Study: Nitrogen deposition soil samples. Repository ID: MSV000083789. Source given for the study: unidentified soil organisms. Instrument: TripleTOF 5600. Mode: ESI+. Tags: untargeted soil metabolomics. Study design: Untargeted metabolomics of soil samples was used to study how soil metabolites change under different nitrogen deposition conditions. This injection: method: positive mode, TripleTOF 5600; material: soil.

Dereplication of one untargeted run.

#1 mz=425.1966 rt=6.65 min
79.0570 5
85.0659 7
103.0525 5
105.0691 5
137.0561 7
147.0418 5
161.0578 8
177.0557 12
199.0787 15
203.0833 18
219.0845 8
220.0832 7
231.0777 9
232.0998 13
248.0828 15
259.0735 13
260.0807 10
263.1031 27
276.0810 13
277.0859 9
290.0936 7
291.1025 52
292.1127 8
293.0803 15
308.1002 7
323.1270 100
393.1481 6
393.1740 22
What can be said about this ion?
Ion formula C25H29O6+; adduct and structure open.
Peak assignments: 85.0659 = C5H9O+ | 105.0691 = C8H9+ | 177.0557 = C10H9O3+ | 219.0845 = C9H15O6+ | 277.0859 = C18H13O3+ | 291.1025 = C19H15O3+ | 293.0803 = C18H13O4+ | 323.1270 = C20H19O4+ | 393.1740 = C24H25O5+

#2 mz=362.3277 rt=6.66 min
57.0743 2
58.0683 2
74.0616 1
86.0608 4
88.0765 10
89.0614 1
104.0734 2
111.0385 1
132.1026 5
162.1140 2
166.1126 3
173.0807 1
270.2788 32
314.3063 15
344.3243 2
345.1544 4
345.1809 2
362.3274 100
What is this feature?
Ion formula C20H44NO4+; adduct and structure open. Class: Organonitrogen compounds.
Peak assignments: 74.0616 = C3H8NO+ | 86.0608 = C4H8NO+ | 88.0765 = C4H10NO+ | 132.1026 = C6H14NO2+ | 162.1140 = C7H16NO3+ | 270.2788 = C17H36NO+ | 314.3063 = C19H40NO2+ | 362.3274 = C20H44NO4+ precursor
Structure candidates for C20H43NO4 [M+H]+, most likely first: 0.23 3-[2,3-dihydroxypropyl(tetradecyl)amino]propane-1,2-diol, CCCCCCCCCCCCCCN(CC(O)CO)CC(O)CO | 0.77 something else

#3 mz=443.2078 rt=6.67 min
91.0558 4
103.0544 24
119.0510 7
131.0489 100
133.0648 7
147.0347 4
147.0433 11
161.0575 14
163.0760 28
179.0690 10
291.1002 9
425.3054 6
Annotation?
Ion formula C25H31O7+; adduct and structure open.
Peak assignments: 91.0558 = C7H7+ | 103.0544 = C8H7+ | 131.0489 = C9H7O+ | 133.0648 = C9H9O+ | 147.0433 = C9H7O2+ | 163.0760 = C10H11O2+ | 179.0690 = C10H11O3+

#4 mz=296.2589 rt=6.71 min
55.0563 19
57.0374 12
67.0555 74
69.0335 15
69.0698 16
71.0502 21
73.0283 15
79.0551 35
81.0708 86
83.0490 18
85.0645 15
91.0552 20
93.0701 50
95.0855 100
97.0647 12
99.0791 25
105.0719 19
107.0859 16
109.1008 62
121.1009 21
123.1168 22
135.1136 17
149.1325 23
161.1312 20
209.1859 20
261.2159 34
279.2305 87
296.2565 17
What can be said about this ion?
Ion formula C18H34NO2+; adduct and structure open.
Peak assignments: 67.0555 = C5H7+ | 69.0335 = C4H5O+ | 69.0698 = C5H9+ | 71.0502 = C4H7O+ | 73.0283 = C3H5O2+ | 79.0551 = C6H7+ | 81.0708 = C6H9+ | 83.0490 = C5H7O+ | 85.0645 = C5H9O+ | 91.0552 = C7H7+ | 93.0701 = C7H9+ | 95.0855 = C7H11+ | 97.0647 = C6H9O+ | 99.0791 = C6H11O+ | 107.0859 = C8H11+ | 109.1008 = C8H13+ | 121.1009 = C9H13+ | 123.1168 = C9H15+ | 149.1325 = C11H17+ | 161.1312 = C12H17+ | 279.2305 = C18H31O2+ | 296.2565 = C18H34NO2+ precursor

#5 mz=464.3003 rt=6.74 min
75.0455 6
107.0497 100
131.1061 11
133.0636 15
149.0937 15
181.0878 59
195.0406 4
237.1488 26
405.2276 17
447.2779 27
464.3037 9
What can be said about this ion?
Ion formula C26H42NO6+; adduct and structure open.
Peak assignments: 75.0455 = C3H7O2+ | 107.0497 = C7H7O+ | 131.1061 = C7H15O2+ | 133.0636 = C9H9O+ | 181.0878 = C10H13O3+ | 237.1488 = C14H21O3+ | 405.2276 = C23H33O6+ | 447.2779 = C26H39O6+ | 464.3037 = C26H42NO6+ precursor

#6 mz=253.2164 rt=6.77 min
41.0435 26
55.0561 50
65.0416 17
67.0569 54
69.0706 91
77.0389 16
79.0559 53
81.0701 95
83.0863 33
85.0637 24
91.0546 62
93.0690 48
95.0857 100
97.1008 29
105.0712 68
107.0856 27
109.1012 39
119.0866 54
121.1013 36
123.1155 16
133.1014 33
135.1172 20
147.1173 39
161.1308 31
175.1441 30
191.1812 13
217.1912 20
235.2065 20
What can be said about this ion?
Ion formula C16H29O2+; adduct and structure open.
Peak assignments: 69.0706 = C5H9+ | 77.0389 = C6H5+ | 79.0559 = C6H7+ | 81.0701 = C6H9+ | 83.0863 = C6H11+ | 85.0637 = C5H9O+ | 91.0546 = C7H7+ | 93.0690 = C7H9+ | 95.0857 = C7H11+ | 97.1008 = C7H13+ | 105.0712 = C8H9+ | 107.0856 = C8H11+ | 109.1012 = C8H13+ | 119.0866 = C9H11+ | 121.1013 = C9H13+ | 123.1155 = C9H15+ | 133.1014 = C10H13+ | 135.1172 = C10H15+ | 191.1812 = C14H23+ | 235.2065 = C16H27O+

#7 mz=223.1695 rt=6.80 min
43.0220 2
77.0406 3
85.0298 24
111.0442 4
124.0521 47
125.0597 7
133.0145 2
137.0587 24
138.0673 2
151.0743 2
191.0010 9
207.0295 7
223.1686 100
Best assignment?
Ion C14H23O2+, likely [M+H]+ of C14H22O2; structure open.
Peak assignments: 85.0298 = C4H5O2+ | 111.0442 = C6H7O2+ | 125.0597 = C7H9O2+ | 137.0587 = C8H9O2+ | 223.1686 = C14H23O2+ precursor

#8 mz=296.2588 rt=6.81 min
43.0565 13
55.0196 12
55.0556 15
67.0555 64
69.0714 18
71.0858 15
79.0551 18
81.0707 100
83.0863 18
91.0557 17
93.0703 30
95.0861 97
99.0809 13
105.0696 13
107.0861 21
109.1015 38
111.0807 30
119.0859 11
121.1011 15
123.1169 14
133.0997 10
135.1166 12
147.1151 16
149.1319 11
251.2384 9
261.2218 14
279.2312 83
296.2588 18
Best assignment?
Ion formula C18H34NO2+; adduct and structure open.
Peak assignments: 55.0556 = C4H7+ | 67.0555 = C5H7+ | 69.0714 = C5H9+ | 71.0858 = C5H11+ | 79.0551 = C6H7+ | 81.0707 = C6H9+ | 83.0863 = C6H11+ | 91.0557 = C7H7+ | 93.0703 = C7H9+ | 95.0861 = C7H11+ | 99.0809 = C6H11O+ | 105.0696 = C8H9+ | 107.0861 = C8H11+ | 109.1015 = C8H13+ | 111.0807 = C7H11O+ | 119.0859 = C9H11+ | 121.1011 = C9H13+ | 123.1169 = C9H15+ | 135.1166 = C10H15+ | 149.1319 = C11H17+ | 251.2384 = C17H31O+ | 261.2218 = C18H29O+ | 279.2312 = C18H31O2+ | 296.2588 = C18H34NO2+ precursor

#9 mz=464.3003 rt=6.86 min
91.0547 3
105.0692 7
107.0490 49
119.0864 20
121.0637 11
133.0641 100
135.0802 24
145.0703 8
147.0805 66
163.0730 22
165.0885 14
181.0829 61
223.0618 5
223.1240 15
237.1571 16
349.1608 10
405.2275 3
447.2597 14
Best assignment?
Ion formula C26H42NO6+; adduct and structure open.
Peak assignments: 105.0692 = C8H9+ | 107.0490 = C7H7O+ | 119.0864 = C9H11+ | 121.0637 = C8H9O+ | 133.0641 = C9H9O+ | 135.0802 = C9H11O+ | 147.0805 = C10H11O+ | 223.0618 = C11H11O5+

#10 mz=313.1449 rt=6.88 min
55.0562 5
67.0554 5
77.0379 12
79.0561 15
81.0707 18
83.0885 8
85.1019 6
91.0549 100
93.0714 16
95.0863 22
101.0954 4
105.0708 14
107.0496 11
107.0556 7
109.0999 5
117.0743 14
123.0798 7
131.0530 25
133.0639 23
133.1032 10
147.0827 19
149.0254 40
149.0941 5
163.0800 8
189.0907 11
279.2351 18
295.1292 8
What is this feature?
Ion C19H21O4+, likely [M+H]+ of C19H20O4; structure open.
Peak assignments: 67.0554 = C5H7+ | 77.0379 = C6H5+ | 81.0707 = C6H9+ | 85.1019 = C6H13+ | 91.0549 = C7H7+ | 93.0714 = C7H9+ | 95.0863 = C7H11+ | 101.0954 = C6H13O+ | 105.0708 = C8H9+ | 107.0496 = C7H7O+ | 109.0999 = C8H13+ | 123.0798 = C8H11O+ | 133.0639 = C9H9O+ | 189.0907 = C12H13O2+
Structure candidates for C19H20O4 [M+H]+, most likely first: 0.07 Benzyl butyl phthalate, CCCCOC(=O)c1ccccc1C(=O)OCc1ccccc1 | 0.03 3-methoxy-4-[2-oxo-2-(4-propylphenyl)ethoxy]benzaldehyde, CCCc1ccc(C(=O)COc2ccc(C=O)cc2OC)cc1 | 0.90 something else

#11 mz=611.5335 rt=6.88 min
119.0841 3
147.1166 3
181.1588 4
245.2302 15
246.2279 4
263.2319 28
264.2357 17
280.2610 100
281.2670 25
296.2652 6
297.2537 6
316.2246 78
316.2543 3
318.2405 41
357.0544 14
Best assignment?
No confident match or formula.

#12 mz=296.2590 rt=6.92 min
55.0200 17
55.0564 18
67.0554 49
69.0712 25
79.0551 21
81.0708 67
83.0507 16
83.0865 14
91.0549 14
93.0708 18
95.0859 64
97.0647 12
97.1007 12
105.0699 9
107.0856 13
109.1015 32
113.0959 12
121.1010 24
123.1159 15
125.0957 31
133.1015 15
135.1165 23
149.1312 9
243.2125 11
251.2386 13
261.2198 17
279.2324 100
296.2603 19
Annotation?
Ion formula C18H34NO2+; adduct and structure open.
Peak assignments: 67.0554 = C5H7+ | 69.0712 = C5H9+ | 79.0551 = C6H7+ | 81.0708 = C6H9+ | 83.0507 = C5H7O+ | 83.0865 = C6H11+ | 91.0549 = C7H7+ | 93.0708 = C7H9+ | 95.0859 = C7H11+ | 97.0647 = C6H9O+ | 97.1007 = C7H13+ | 105.0699 = C8H9+ | 107.0856 = C8H11+ | 109.1015 = C8H13+ | 113.0959 = C7H13O+ | 121.1010 = C9H13+ | 123.1159 = C9H15+ | 125.0957 = C8H13O+ | 133.1015 = C10H13+ | 135.1165 = C10H15+ | 149.1312 = C11H17+ | 243.2125 = C18H27+ | 251.2386 = C17H31O+ | 261.2198 = C18H29O+ | 279.2324 = C18H31O2+ | 296.2603 = C18H34NO2+ precursor
